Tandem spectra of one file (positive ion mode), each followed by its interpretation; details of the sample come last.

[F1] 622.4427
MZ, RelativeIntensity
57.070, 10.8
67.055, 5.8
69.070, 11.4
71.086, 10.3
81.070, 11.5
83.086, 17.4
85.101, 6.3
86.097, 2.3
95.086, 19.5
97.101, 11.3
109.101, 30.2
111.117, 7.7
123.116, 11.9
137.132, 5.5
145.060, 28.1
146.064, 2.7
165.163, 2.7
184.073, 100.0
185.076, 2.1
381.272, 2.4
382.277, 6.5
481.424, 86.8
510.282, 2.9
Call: Ion formula C32H65NO8P+; adduct and structure open. Likely class: Glycerophospholipids. Retention time: 22.5 min.
Annotated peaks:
  57.070 C4H9+
  67.055 C5H7+
  69.070 C5H9+
  71.086 C5H11+
  81.070 C6H9+
  83.086 C6H11+
  85.101 C6H13+
  95.086 C7H11+
  97.101 C7H13+
  109.101 C8H13+
  111.117 C8H15+
  123.116 C9H15+
  137.132 C10H17+
  184.073 C5H15NO4P+
  481.424 C30H57O4+ (C2H8NO4P lost)

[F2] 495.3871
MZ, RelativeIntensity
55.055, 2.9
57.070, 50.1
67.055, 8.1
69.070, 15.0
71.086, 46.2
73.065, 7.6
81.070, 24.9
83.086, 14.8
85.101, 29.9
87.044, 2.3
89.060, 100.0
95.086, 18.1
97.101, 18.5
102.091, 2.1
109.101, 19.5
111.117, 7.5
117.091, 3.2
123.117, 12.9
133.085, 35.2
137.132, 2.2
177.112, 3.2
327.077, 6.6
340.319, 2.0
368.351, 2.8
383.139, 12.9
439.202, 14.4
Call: Ion C26H55O8+, likely [M+H]+ of C26H54O8; structure open. Likely class: Organooxygen compounds. Retention time: 22.5 min.
Ranked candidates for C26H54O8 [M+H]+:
  Dodecylheptaglycol, CCCCCCCCCCCCOCCOCCOCCOCCOCCOCCOCCO (50%)
  not listed (50%)
Annotated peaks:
  57.070 C4H9+
  67.055 C5H7+
  69.070 C5H9+
  71.086 C5H11+
  73.065 C4H9O+
  81.070 C6H9+
  83.086 C6H11+
  85.101 C6H13+
  89.060 C4H9O2+
  95.086 C7H11+
  97.101 C7H13+
  109.101 C8H13+
  111.117 C8H15+
  123.117 C9H15+
  133.085 C6H13O3+

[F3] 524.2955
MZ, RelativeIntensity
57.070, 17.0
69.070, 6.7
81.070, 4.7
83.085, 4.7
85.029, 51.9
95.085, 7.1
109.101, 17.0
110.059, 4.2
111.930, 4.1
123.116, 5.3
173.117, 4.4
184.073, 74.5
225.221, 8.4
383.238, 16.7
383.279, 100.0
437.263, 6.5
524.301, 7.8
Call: Ion formula C24H47NO9P+; adduct and structure open. Likely class: Glycerophospholipids. Retention time: 22.6 min.
Annotated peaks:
  57.070 C4H9+
  69.070 C5H9+
  81.070 C6H9+
  83.085 C6H11+
  85.029 C4H5O2+
  95.085 C7H11+
  109.101 C8H13+
  110.059 C6H8NO+
  123.116 C9H15+
  173.117 C9H17O3+
  184.073 C5H15NO4P+
  225.221 C15H29O+
  383.279 C22H39O5+ (C2H8NO4P lost)
  524.301 C24H47NO9P+ precursor

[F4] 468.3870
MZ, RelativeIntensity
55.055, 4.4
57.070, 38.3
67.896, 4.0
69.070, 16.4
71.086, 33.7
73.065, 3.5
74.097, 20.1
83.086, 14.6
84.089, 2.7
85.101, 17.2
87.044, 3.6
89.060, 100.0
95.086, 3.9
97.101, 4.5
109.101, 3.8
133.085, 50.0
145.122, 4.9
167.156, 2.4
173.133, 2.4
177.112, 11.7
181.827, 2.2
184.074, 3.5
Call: Ion formula C24H54NO7+; adduct and structure open. Likely class: Organooxygen compounds. Retention time: 22.6 min.
Annotated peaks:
  55.055 C4H7+
  57.070 C4H9+
  69.070 C5H9+
  71.086 C5H11+
  83.086 C6H11+
  85.101 C6H13+
  97.101 C7H13+
  145.122 C8H17O2+

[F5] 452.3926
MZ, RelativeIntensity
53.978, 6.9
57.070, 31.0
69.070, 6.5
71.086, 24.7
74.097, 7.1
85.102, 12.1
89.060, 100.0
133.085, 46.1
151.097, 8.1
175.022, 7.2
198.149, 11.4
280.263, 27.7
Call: Ion C24H54NO6+, likely [M+NH4]+ of C24H50O6; structure open. Likely class: Organooxygen compounds. Retention time: 22.7 min.
Ranked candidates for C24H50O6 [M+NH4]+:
  CCCCCCCCCCCCCCOCCOCCOCCOCCOCCO (46%)
  not listed (54%)
Annotated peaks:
  57.070 C4H9+
  69.070 C5H9+
  71.086 C5H11+
  85.102 C6H13+
  151.097 C6H15O4+
  198.149 C11H20NO2+

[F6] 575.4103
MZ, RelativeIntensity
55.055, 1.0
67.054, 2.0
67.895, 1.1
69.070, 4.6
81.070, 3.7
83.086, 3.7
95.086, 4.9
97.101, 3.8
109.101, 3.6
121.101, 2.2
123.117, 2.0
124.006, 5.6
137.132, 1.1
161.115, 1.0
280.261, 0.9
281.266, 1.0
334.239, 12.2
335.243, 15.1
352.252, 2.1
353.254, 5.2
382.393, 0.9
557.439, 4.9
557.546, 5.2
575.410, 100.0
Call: Ion C29H60NaO9+, likely [M+Na]+ of C29H60O9; structure open. Likely class: Organooxygen compounds. Another ion of the same compound would help confirm this. Retention time: 22.7 min.
Annotated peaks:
  55.055 C4H7+
  67.054 C5H7+
  69.070 C5H9+
  81.070 C6H9+
  83.086 C6H11+
  95.086 C7H11+
  97.101 C7H13+
  109.101 C8H13+
  121.101 C9H13+
  123.117 C9H15+
  137.132 C10H17+
  335.243 C17H35O6+
  353.254 C17H37O7+
  575.410 C29H60NaO9+ precursor

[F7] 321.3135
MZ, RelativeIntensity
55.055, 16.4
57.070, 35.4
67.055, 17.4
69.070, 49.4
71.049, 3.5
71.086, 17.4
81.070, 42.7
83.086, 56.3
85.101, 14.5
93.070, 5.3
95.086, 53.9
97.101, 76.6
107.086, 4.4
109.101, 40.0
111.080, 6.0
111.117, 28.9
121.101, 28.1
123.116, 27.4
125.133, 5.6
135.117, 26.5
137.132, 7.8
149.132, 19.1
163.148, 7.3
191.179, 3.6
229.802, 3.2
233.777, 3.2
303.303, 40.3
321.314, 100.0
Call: Ion formula C22H41O+; adduct and structure open. Likely class: Fatty Acyls. Retention time: 22.9 min.
Annotated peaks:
  55.055 C4H7+
  57.070 C4H9+
  67.055 C5H7+
  69.070 C5H9+
  71.049 C4H7O+
  71.086 C5H11+
  81.070 C6H9+
  83.086 C6H11+
  85.101 C6H13+
  93.070 C7H9+
  95.086 C7H11+
  97.101 C7H13+
  107.086 C8H11+
  109.101 C8H13+
  111.080 C7H11O+
  111.117 C8H15+
  121.101 C9H13+
  123.116 C9H15+ (C13H26O lost)
  125.133 C9H17+ (C13H24O lost)
  135.117 C10H15+ (C12H26O lost)
  137.132 C10H17+ (C12H24O lost)
  149.132 C11H17+ (C11H24O lost)
  163.148 C12H19+ (C10H22O lost)
  191.179 C14H23+ (C8H18O lost)
  303.303 C22H39+ (H2O lost)
  321.314 C22H41O+ precursor

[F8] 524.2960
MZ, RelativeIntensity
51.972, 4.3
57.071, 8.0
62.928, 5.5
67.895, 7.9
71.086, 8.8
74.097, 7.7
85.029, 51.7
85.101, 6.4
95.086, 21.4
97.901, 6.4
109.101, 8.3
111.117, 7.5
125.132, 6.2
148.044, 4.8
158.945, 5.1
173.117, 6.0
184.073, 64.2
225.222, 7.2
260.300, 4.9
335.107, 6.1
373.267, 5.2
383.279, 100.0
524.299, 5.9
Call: Ion formula C24H47NO9P+; adduct and structure open. Likely class: Glycerophospholipids. Retention time: 22.9 min.
Annotated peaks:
  57.071 C4H9+
  71.086 C5H11+
  74.097 C4H12N+
  85.029 C4H5O2+
  85.101 C6H13+
  95.086 C7H11+
  109.101 C8H13+
  111.117 C8H15+
  125.132 C9H17+
  173.117 C9H17O3+
  184.073 C5H15NO4P+
  225.222 C15H29O+
  383.279 C22H39O5+ (C2H8NO4P lost)
  524.299 C24H47NO9P+ precursor

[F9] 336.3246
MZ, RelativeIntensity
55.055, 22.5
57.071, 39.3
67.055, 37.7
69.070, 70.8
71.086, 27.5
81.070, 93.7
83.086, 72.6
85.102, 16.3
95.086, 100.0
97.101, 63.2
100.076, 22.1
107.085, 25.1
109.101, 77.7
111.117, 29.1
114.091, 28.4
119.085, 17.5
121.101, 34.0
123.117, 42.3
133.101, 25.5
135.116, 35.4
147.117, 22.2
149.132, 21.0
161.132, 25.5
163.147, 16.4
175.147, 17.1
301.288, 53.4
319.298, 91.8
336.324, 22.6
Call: Ion formula C22H42NO+; adduct and structure open. Possibly formed in the source. Retention time: 23.0 min.
Annotated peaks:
  55.055 C4H7+
  57.071 C4H9+
  67.055 C5H7+
  69.070 C5H9+
  71.086 C5H11+
  81.070 C6H9+
  83.086 C6H11+
  85.102 C6H13+
  95.086 C7H11+
  97.101 C7H13+
  100.076 C5H10NO+
  107.085 C8H11+
  109.101 C8H13+
  111.117 C8H15+
  114.091 C6H12NO+
  119.085 C9H11+
  121.101 C9H13+
  123.117 C9H15+
  133.101 C10H13+
  135.116 C10H15+
  147.117 C11H15+ (C11H27NO lost)
  149.132 C11H17+ (C11H25NO lost)
  161.132 C12H17+ (C10H25NO lost)
  163.147 C12H19+ (C10H23NO lost)
  175.147 C13H19+ (C9H23NO lost)
  301.288 C22H37+ (H2O + NH3 lost)
  319.298 C22H39O+ (NH3 lost)
  336.324 C22H42NO+ precursor

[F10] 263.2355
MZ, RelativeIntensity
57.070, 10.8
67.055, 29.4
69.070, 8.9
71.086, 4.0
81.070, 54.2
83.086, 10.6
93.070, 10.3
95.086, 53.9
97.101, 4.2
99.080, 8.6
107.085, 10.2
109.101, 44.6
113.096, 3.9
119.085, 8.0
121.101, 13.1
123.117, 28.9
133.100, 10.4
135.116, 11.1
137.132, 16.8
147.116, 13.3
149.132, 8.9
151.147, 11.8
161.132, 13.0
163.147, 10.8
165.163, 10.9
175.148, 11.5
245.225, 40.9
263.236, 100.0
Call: Ion formula C18H31O+; adduct and structure open. Likely class: Fatty Acyls. Retention time: 23.0 min.
Annotated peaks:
  57.070 C4H9+
  67.055 C5H7+ (C13H24O lost)
  69.070 C5H9+ (C13H22O lost)
  71.086 C5H11+ (C13H20O lost)
  81.070 C6H9+ (C12H22O lost)
  83.086 C6H11+ (C12H20O lost)
  93.070 C7H9+ (C11H22O lost)
  95.086 C7H11+ (C11H20O lost)
  97.101 C7H13+ (C11H18O lost)
  99.080 C6H11O+ (C12H20 lost)
  107.085 C8H11+ (C10H20O lost)
  109.101 C8H13+ (C10H18O lost)
  113.096 C7H13O+ (C11H18 lost)
  119.085 C9H11+ (C9H20O lost)
  121.101 C9H13+ (C9H18O lost)
  123.117 C9H15+ (C9H16O lost)
  133.100 C10H13+ (C8H18O lost)
  135.116 C10H15+ (C8H16O lost)
  137.132 C10H17+ (C8H14O lost)
  147.116 C11H15+ (C7H16O lost)
  149.132 C11H17+ (C7H14O lost)
  151.147 C11H19+ (C7H12O lost)
  161.132 C12H17+ (C6H14O lost)
  163.147 C12H19+ (C6H12O lost)
  165.163 C12H21+ (C6H10O lost)
  175.148 C13H19+ (C5H12O lost)
  245.225 C18H29+ (H2O lost)
  263.236 C18H31O+ precursor

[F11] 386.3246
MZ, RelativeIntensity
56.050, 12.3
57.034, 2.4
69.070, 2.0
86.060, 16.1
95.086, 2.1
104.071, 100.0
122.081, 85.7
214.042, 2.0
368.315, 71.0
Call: Ion formula C22H44NO4+; adduct and structure open. Likely class: Fatty Acyls. Retention time: 23.0 min.
Annotated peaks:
  56.050 C3H6N+
  86.060 C4H8NO+
  104.071 C4H10NO2+
  122.081 C4H12NO3+
  368.315 C22H42NO3+ (H2O lost)

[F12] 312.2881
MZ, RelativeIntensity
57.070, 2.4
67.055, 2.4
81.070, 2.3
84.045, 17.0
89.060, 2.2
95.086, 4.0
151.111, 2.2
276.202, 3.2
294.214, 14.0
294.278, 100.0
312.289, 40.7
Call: Ion formula C19H38NO2+; adduct and structure open. Retention time: 23.1 min.
Annotated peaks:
  84.045 C4H6NO+
  294.278 C19H36NO+ (H2O lost)
  312.289 C19H38NO2+ precursor

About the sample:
Source: Loktanella acticola
MS platform: Q Exactive Plus
Preparation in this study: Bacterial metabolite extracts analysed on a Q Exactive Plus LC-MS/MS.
Setting: Wadden Sea isolate
Material: bacterial metabolite extract
Dataset: microbeMASST submission MPI Bremen
Accession: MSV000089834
